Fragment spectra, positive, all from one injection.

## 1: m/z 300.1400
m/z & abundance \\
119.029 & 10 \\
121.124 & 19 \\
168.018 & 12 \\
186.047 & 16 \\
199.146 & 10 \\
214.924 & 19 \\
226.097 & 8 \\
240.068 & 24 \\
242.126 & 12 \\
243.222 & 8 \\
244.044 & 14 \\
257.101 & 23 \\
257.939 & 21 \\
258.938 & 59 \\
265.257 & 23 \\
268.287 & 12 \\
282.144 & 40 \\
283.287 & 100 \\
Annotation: No annotation. RT = 5.1 min

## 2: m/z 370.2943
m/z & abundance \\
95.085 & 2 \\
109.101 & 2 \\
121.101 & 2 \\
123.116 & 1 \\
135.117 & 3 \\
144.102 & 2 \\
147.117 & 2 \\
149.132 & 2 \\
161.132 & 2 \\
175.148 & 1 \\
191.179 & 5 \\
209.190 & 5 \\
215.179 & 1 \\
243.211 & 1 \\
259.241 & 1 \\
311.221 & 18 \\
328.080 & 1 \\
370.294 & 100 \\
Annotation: Ion formula C21H40NO4+; adduct and structure open. (p = 1.00). RT = 5.1 min.
Peaks: 95.085: C7H11+; 109.101: C8H13+; 121.101: C9H13+; 123.116: C9H15+; 135.117: C10H15+; 144.102: C7H14NO2+; 147.117: C11H15+; 149.132: C11H17+; 161.132: C12H17+; 175.148: C13H19+ (C8H21NO4 lost); 191.179: C14H23+ (C7H17NO4 lost); 209.190: C14H25O+ (C7H15NO3 lost); 243.211: C18H27+ (C3H13NO4 lost); 259.241: C19H31+ (C2H9NO4 lost); 311.221: C18H31O4+ (C3H9N lost); 370.294: precursor

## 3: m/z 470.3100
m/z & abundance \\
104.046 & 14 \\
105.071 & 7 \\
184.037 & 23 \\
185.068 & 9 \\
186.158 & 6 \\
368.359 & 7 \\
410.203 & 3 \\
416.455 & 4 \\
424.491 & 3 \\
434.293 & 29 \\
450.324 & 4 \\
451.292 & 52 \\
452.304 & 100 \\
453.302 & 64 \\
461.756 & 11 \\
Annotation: Unknown. RT = 6.3 min

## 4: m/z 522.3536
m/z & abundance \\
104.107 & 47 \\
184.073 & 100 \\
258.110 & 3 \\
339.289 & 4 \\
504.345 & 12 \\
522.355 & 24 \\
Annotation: lysophosphatidylcholine; LPC 18:1; C26H52NO7P; [M+H]+. RT = 7.9 min.
Peaks: 104.107: C5H14NO+; 184.073: C5H15NO4P+; 504.345: C26H51NO6P+ (H2O lost); 522.355: precursor

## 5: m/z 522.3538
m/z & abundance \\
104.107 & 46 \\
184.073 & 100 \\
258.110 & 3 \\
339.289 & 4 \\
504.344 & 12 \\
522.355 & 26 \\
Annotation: Fragments are those of a lysophosphatidylcholine. Mass fits LPC 18:1, C26H52NO7P, as [M+H]+. RT = 7.7 min.
Peaks: 104.107: C5H14NO+; 184.073: C5H15NO4P+; 504.344: C26H51NO6P+ (H2O lost); 522.355: precursor

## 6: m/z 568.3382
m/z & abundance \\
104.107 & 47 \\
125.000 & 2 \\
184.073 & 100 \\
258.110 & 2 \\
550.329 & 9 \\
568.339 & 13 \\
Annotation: Level 3: LPC 22:6 | C30H50NO7P | [M+H]+. RT = 6.5 min.
Peaks: 104.107: C5H14NO+; 184.073: C5H15NO4P+; 550.329: C30H49NO6P+ (H2O lost); 568.339: precursor

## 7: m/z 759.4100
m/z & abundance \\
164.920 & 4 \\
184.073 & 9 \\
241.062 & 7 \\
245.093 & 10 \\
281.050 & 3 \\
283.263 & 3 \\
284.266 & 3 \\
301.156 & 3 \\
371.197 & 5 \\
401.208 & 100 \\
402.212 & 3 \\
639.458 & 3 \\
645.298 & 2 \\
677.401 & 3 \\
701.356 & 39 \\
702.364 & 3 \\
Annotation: No confident match or formula. RT = 8.5 min

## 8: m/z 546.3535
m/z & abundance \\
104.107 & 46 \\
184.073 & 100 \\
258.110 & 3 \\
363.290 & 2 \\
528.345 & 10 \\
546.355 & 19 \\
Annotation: [M+H]+ of LPC 20:3, C28H52NO7P (rule-based lipid annotation). RT = 7.3 min.
Peaks: 104.107: C5H14NO+; 184.073: C5H15NO4P+; 528.345: C28H51NO6P+ (H2O lost); 546.355: precursor

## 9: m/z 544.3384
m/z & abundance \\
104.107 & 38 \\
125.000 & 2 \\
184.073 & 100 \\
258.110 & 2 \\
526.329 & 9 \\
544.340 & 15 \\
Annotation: Fragments are those of a lysophosphatidylcholine. Mass fits LPC 20:4, C28H50NO7P, as [M+H]+. RT = 6.6 min.
Peaks: 104.107: C5H14NO+; 184.073: C5H15NO4P+; 526.329: C28H49NO6P+ (H2O lost); 544.340: precursor

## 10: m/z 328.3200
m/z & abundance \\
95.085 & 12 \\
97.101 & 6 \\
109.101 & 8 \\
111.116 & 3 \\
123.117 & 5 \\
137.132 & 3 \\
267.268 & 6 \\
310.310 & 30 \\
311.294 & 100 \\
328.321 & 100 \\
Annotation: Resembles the [M+H]+ spectrum of Myristoyl Ethanolamide (CCCCCCCCCCCCCC(=O)NCCO, m/z 272.2584); the precursor differs by +C4H8. Formula C20H41NO2, [M+H]+. Reads as C4H8 more (longer chain). The scaffold is a hypothesis. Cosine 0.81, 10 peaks. RT = 10.8 min.
Peaks: 95.085: C7H11+; 97.101: C7H13+; 109.101: C8H13+; 111.116: C8H15+; 123.117: C9H15+; 137.132: C10H17+ (C10H25NO2 lost); 267.268: C18H35O+ (C2H7NO lost); 310.310: C20H40NO+ (H2O lost); 311.294: C20H39O2+ (NH3 lost); 328.321: precursor

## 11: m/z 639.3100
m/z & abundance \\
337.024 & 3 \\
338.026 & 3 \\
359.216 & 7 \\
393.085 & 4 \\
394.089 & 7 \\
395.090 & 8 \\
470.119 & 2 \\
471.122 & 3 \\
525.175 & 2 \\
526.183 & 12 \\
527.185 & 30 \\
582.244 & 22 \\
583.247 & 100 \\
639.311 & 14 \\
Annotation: Unknown. RT = 8.0 min

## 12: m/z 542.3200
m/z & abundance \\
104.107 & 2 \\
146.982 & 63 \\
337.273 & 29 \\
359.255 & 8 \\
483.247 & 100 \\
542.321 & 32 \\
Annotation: Likely formula C26H50NO7P ([M+Na]+, ion C26H50NNaO7P+). Class: Glycerophospholipids. (p = 0.96). RT = 6.6 min.
Peaks: 146.982: C2H5NaO4P+; 337.273: C21H37O3+; 359.255: C21H36NaO3+ (C5H14NO4P lost); 483.247: C23H41NaO7P+ (C3H9N lost); 542.321: precursor

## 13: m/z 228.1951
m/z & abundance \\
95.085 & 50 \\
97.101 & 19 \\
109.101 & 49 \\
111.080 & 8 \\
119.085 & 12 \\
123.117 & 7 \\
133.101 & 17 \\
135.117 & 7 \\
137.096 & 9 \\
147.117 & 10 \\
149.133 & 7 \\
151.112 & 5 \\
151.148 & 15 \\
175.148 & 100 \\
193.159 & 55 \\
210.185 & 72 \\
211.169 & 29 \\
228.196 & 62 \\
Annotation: Ion formula C13H26NO2+; adduct and structure open. (p = 1.00). RT = 9.7 min.
Peaks: 95.085: C7H11+ (C6H15NO2 lost); 97.101: C7H13+ (C6H13NO2 lost); 109.101: C8H13+ (C5H13NO2 lost); 111.080: C7H11O+ (C6H15NO lost); 119.085: C9H11+ (C4H15NO2 lost); 123.117: C9H15+ (C4H11NO2 lost); 133.101: C10H13+ (C3H13NO2 lost); 135.117: C10H15+ (C3H11NO2 lost); 147.117: C11H15+ (C2H11NO2 lost); 149.133: C11H17+ (C2H9NO2 lost); 151.112: C10H15O+ (C3H11NO lost); 151.148: C11H19+ (C2H7NO2 lost); 175.148: C13H19+ (2 H2O + NH3 lost); 193.159: C13H21O+ (H2O + NH3 lost); 210.185: C13H24NO+ (H2O lost); 211.169: C13H23O2+ (NH3 lost); 228.196: precursor

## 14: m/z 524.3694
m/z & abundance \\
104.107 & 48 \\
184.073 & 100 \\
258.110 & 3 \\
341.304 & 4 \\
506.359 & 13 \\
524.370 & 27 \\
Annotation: [M+H]+ of LPC 18:0, C26H54NO7P (rule-based lipid annotation). RT = 9.1 min.
Peaks: 104.107: C5H14NO+; 184.073: C5H15NO4P+; 506.359: C26H53NO6P+ (H2O lost); 524.370: precursor

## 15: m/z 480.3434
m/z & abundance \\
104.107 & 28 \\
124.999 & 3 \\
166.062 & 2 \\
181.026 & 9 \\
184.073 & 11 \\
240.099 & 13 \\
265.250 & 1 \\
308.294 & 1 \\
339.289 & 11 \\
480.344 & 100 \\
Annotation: Likely formula C24H50NO6P ([M+H]+, ion C24H51NO6P+). Class: Glycerophospholipids. (p = 0.95). RT = 8.1 min.
Peaks: 104.107: C5H14NO+; 124.999: C2H6O4P+; 166.062: C5H13NO3P+; 181.026: C5H10O5P+; 184.073: C5H15NO4P+; 240.099: C8H19NO5P+; 339.289: C21H39O3+ (C3H12NO3P lost); 480.344: precursor

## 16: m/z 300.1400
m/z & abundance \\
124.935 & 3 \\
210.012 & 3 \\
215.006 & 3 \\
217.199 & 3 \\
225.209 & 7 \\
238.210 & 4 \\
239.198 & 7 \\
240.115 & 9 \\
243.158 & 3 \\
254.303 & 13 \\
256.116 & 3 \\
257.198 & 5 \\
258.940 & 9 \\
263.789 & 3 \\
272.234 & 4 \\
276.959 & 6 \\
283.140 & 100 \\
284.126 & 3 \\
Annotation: No confident match or formula. RT = 3.6 min

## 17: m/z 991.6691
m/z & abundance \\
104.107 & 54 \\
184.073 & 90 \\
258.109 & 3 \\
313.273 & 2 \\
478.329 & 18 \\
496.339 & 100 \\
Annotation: Ion formula C48H101N2O14P2+; adduct and structure open. (p = 0.99). RT = 7.6 min.
Peaks: 104.107: C5H14NO+; 184.073: C5H15NO4P+; 496.339: C24H51NO7P+

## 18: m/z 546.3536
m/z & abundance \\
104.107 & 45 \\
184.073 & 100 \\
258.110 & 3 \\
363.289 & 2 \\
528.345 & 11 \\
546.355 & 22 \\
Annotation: Fragments are those of a lysophosphatidylcholine. Mass fits LPC 20:3, C28H52NO7P, as [M+H]+. The chain is known only by its carbons and double bonds. RT = 7.1 min.
Peaks: 104.107: C5H14NO+; 184.073: C5H15NO4P+; 528.345: C28H51NO6P+ (H2O lost); 546.355: precursor

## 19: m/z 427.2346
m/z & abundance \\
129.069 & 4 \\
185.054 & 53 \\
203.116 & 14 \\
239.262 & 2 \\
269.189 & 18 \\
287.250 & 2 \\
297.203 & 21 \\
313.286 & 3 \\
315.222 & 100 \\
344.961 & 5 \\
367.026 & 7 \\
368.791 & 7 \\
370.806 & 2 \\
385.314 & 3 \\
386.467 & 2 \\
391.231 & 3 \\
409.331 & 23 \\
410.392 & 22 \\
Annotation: No confident match or formula. RT = 4.9 min

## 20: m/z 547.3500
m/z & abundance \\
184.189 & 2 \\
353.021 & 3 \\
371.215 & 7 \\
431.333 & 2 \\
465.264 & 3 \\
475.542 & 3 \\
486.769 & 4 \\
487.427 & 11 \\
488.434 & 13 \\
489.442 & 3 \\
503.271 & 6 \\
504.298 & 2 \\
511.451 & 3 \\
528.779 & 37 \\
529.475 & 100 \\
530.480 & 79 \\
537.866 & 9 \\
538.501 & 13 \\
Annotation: Not annotated. RT = 6.0 min

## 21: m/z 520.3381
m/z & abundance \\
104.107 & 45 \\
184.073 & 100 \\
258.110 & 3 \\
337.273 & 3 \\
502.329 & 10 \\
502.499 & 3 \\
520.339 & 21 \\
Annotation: lysophosphatidylcholine; LPC 18:2; C26H50NO7P; [M+H]+. RT = 7.1 min.
Peaks: 104.107: C5H14NO+; 184.073: C5H15NO4P+; 502.329: C26H49NO6P+ (H2O lost); 520.339: precursor

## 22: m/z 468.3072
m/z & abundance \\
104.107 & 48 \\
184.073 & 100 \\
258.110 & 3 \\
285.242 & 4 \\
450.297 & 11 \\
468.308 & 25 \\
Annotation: Fragments are those of a lysophosphatidylcholine. Mass fits LPC 14:0, C22H46NO7P, as [M+H]+. RT = 6.3 min.
Peaks: 104.107: C5H14NO+; 184.073: C5H15NO4P+; 450.297: C22H45NO6P+ (H2O lost); 468.308: precursor

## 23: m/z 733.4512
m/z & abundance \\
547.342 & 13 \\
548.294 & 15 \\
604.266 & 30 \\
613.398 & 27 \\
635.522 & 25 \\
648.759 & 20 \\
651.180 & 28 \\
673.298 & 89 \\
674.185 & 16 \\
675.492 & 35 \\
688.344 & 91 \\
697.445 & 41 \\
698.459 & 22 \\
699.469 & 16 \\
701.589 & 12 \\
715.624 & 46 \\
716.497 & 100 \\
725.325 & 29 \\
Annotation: No annotation. RT = 9.9 min

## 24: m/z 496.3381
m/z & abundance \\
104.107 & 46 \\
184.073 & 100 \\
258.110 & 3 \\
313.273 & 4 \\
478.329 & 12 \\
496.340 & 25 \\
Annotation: Lipid: LPC 16:0 (C24H50NO7P, [M+H]+). RT = 7.7 min.
Peaks: 104.107: C5H14NO+; 184.073: C5H15NO4P+; 478.329: C24H49NO6P+ (H2O lost); 496.340: precursor

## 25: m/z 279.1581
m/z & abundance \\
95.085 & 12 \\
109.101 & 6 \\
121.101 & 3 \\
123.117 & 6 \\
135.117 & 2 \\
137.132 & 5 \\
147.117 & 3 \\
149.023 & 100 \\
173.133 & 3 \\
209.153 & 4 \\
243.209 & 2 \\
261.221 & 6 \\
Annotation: [M+H]+ of C16H22O4. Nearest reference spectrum Dibutyl phthalate, CCCCOC(=O)c1ccccc1C(=O)OCCCC; the fit is partial, so an isomer is as likely. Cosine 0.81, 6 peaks. RT = 8.0 min.
Peaks: 95.085: C7H11+ (C9H12O4 lost); 109.101: C8H13+ (C8H10O4 lost); 121.101: C9H13+ (C7H10O4 lost); 123.117: C9H15+ (C7H8O4 lost); 135.117: C10H15+ (C6H8O4 lost); 137.132: C10H17+ (C6H6O4 lost); 147.117: C11H15+ (C5H8O4 lost); 149.023: C8H5O3+ (C8H18O lost)

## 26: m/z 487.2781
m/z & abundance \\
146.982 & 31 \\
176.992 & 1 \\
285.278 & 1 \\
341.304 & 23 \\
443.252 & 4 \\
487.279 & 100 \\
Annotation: Likely formula C23H45O7P ([M+Na]+, ion C23H45NaO7P+). Class: Glycerophospholipids. (p = 0.90). RT = 9.1 min.
Structure candidates for C23H45O7P [M+Na]+, most likely first: 0.19 CCCCCCCCCCCCCCCCCC(=O)OCC(O)COP1(=O)OCCO1 (in silico); 0.81 something else
Peaks: 146.982: C2H5NaO4P+; 341.304: C21H41O3+ (C2H4NaO4P lost); 443.252: C21H41NaO6P+ (C2H4O lost); 487.279: precursor

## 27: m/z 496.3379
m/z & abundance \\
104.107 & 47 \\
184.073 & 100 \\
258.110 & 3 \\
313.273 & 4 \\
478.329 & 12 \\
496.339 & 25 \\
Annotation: lysophosphatidylcholine; LPC 16:0; C24H50NO7P; [M+H]+. RT = 7.6 min.
Peaks: 104.107: C5H14NO+; 184.073: C5H15NO4P+; 478.329: C24H49NO6P+ (H2O lost); 496.339: precursor

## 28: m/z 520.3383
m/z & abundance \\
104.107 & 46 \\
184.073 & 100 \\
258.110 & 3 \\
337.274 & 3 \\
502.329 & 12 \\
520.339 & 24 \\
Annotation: [M+H]+ of LPC 18:2, C26H50NO7P (rule-based lipid annotation). RT = 6.8 min.
Peaks: 104.107: C5H14NO+; 184.073: C5H15NO4P+; 502.329: C26H49NO6P+ (H2O lost); 520.339: precursor

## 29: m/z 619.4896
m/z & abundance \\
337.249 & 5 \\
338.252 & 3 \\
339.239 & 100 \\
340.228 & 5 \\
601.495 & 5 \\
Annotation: Unknown. RT = 8.5 min

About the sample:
Source: Homo sapiens
Instrument: LTQ Velos ETD
Study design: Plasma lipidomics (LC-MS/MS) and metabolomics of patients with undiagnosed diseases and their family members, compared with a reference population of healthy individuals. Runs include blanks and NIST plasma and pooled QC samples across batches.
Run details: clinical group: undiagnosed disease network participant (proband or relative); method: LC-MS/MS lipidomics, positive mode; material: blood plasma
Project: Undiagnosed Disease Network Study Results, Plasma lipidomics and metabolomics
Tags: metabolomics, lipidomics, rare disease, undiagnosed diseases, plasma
